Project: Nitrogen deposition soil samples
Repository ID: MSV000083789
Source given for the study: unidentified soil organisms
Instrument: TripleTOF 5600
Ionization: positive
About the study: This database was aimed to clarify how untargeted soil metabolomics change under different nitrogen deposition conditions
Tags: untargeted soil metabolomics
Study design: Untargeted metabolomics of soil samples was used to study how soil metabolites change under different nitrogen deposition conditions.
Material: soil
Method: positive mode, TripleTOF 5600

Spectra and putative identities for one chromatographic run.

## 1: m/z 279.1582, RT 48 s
Main peaks (>15%) at m/z 121.0345 / 149.0221 [C8H5O3+].
Other peaks (<15%) at m/z 65.0388 / 93.0339 [C6H5O+] / 121.0264.
-> C16H23O4+; most likely C16H22O4 as [M+H]+. No structure assigned. Class: Benzene and substituted derivatives. Estimated probability 1.00.
Structure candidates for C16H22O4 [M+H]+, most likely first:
Dibutyl phthalate, CCCCOC(=O)c1ccccc1C(=O)OCCCC (0.11)
2-O-(3-methylbutyl) 1-O-propyl benzene-1,2-dicarboxylate, CCCOC(=O)c1ccccc1C(=O)OCCC(C)C (0.09)
Octyl hydrogen phthalate, CCCCCCCCOC(=O)c1ccccc1C(=O)O (0.08)
not listed (0.72)

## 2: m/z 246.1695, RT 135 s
Main peaks (>15%) at m/z 87.0445 [C4H7O2+] / 246.1667.
Other peaks (<15%) at m/z 43.0242 / 72.9382 / 84.9613 / 113.9614 / 118.0873 [C5H12NO2+] / 160.1298 / 204.1230 [C9H18NO4+ (C3H6 lost)].
-> The ion is C12H24NO4+. Estimated probability 0.98.

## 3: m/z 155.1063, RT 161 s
Main peaks (>15%) at m/z 41.0419 / 55.0574 / 65.0400 [C5H5+ (C4H10O2 lost)] / 67.0550 [C5H7+ (C4H8O2 lost)] / 67.9349 / 77.0366 / 79.0547 [C6H7+ (C3H8O2 lost)] / 81.0697 [C6H9+ (C3H6O2 lost)] / 109.1020 [C8H13+ (CH2O2 lost)].
Other peaks (<15%) at m/z 43.0198 / 43.0254 / 43.0575 / 51.9418 / 55.0232 / 57.0356 / 69.0712 [C5H9+ (C4H6O2 lost)] / 71.0488 [C4H7O+ (C5H8O lost)] / 71.9461 / 91.0532 [C7H7+ (C2H8O2 lost)] / 95.0833 / 96.9993 / 98.9833.
-> C9H15O2+; most likely C9H14O2 as [M+H]+. No structure assigned. Estimated probability 0.96.

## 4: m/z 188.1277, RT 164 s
Main peaks (>15%) at m/z 55.0571 / 67.0559 / 77.0384 / 79.0546 [C6H7+] / 81.0695 [C6H9+] / 83.0872 / 84.9625 / 91.0564 / 93.0705 [C7H9+ (C2H9NO3 lost)] / 97.1011 [C7H13+ (C2H5NO3 lost)] / 107.0868 [C8H11+ (CH7NO3 lost)] / 124.1139 / 125.0963 [C8H13O+ (CH5NO2 lost)] / 135.0785 / 142.1222 [C8H16NO+ (CH2O2 lost)] / 152.1065 [C9H14NO+ (2 H2O lost)] / 153.0913 [C9H13O2+ (H2O + NH3 lost)] / 170.1171 [C9H16NO2+ (H2O lost)].
Other peaks (<15%) at m/z 41.0399 / 43.0211 / 55.0190 [C3H3O+] / 57.0706 [C4H9+] / 69.0702 [C5H9+] / 82.0678 / 86.0630 / 100.1118 [C6H14N+ (C3H4O3 lost)] / 115.0558 / 142.1091.
-> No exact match. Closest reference: Azelaic acid, O=C(O)CCCCCCCC(=O)O ([M+H]+ 189.1121), shifted by -0.9840 (+HN -O). 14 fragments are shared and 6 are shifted. Ion C9H18NO3+, neutral C9H17NO3. The formula is firmer than the structure.

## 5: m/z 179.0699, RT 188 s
Main peaks (>15%) at m/z 65.0391 [C5H5+] / 77.0393 [C6H5+] / 79.0547 [C6H7+] / 89.0408 / 90.0468 / 91.0549 [C7H7+ (C3H4O3 lost)] / 105.0697 [C8H9+ (C2H2O3 lost)] / 107.0490 [C7H7O+ (C3H4O2 lost)] / 118.0402 / 119.0491 [C8H7O+ (C2H4O2 lost)] / 136.0507 / 146.0359 / 147.0438 [C9H7O2+ (CH4O lost)] / 161.0583 [C10H9O2+ (H2O lost)] / 179.0696 [C10H11O3+ (precursor)].
Other peaks (<15%) at m/z 55.0196 / 80.0602 / 81.0727 / 84.9583 / 94.0410 / 103.0546 [C8H7+ (C2H4O3 lost)] / 108.0540 / 115.0537 [C9H7+ (CH2O2 + H2O lost)] / 133.0628 / 133.0950 / 135.0442 [C8H7O2+ (C2H4O lost)] / 136.0191 / 164.0433.
-> C10H11O3+; most likely C10H10O3 as [M+H]+. No structure assigned. Estimated probability 0.97.
Structure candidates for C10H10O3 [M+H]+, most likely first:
Coniferyl aldehyde, COc1cc(C=CC=O)ccc1O (0.12)
3-(3-hydroxy-4-methoxyphenyl)prop-2-enal, COc1ccc(C=CC=O)cc1O (0.08)
7-methoxy-2H-chromen-8-ol, COc1ccc2c(c1O)OCC=C2 (0.03)
not listed (0.77)

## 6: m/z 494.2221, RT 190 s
Main peaks (>15%) at m/z 97.0307 / 137.0598 [C8H9O2+] / 165.0911 [C10H13O2+] / 183.0991.
Other peaks (<15%) at m/z 73.0293 [C3H5O2+] / 85.0319 / 115.0378 [C5H7O3+] / 127.0396 / 133.0487 [C5H9O4+] / 145.0523 / 147.0772 / 163.0701 / 171.0806 [C12H11O+] / 177.0923 [C11H13O2+] / 179.0601 / 223.0619 [C11H11O5+] / 259.0787 / 273.1036 / 291.1218 / 295.0966.
-> C21H36NO12+; most likely C21H32O12 as [M+NH4]+. No structure assigned. Estimated probability 0.97.

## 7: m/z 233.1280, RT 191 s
Main peaks (>15%) at m/z 130.0637 [C9H8N+] / 131.0715 / 143.0732 / 159.0680 / 174.0919 [C11H12NO+ (C2H5NO lost)].
Other peaks (<15%) at m/z 56.9655 / 77.0387 [C6H5+] / 78.0482 / 84.9605 / 85.9611 / 91.0551 [C7H7+] / 115.0073 / 115.0531 [C9H7+] / 127.0571 / 133.0512 / 133.1115 / 136.9826 / 142.0662 [C10H8N+ (C3H9NO2 lost)] / 144.0804 [C10H10N+ (C3H7NO2 lost)] / 146.0971 / 147.0688 / 153.0735 / 158.0669 / 173.0877 / 215.1615 / 233.1319.
-> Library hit: Melatonin; C13H16N2O2; [M+H]+; COc1ccc2[nH]cc(CCN=C(C)O)c2c1. Alternative with the same formula: Aminoglutethimide (CCC1(c2ccc(N)cc2)CCC(=O)NC1=O). Compound class: Indoles and derivatives.

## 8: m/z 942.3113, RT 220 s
Main peaks (>15%) at m/z 453.1323 [C28H21O6+] / 707.1957 [C43H31O10+] / 801.2289 [C49H37O11+] / 813.2407 / 907.2758 [C56H43O12+ (H2O + NH3 lost)] / 925.2896 [C56H45O13+ (NH3 lost)].
Other peaks (<15%) at m/z 199.0731 / 215.0703 [C13H11O3+] / 229.0827 / 349.1069 [C21H17O5+] / 359.0861 / 361.1042 / 439.1203 / 441.1398 / 451.1104 / 451.1358 / 465.1352 / 479.1190 [C22H23O12+] / 509.1327 / 613.1501 [C37H25O9+] / 679.2064 / 703.2207 [C41H35O11+] / 709.1890 / 709.2348 / 719.1989 / 803.2346 / 831.2540 / 925.3535.
-> The ion is C56H48NO13+. Class: 2-arylbenzofuran flavonoids. Estimated probability 0.93.
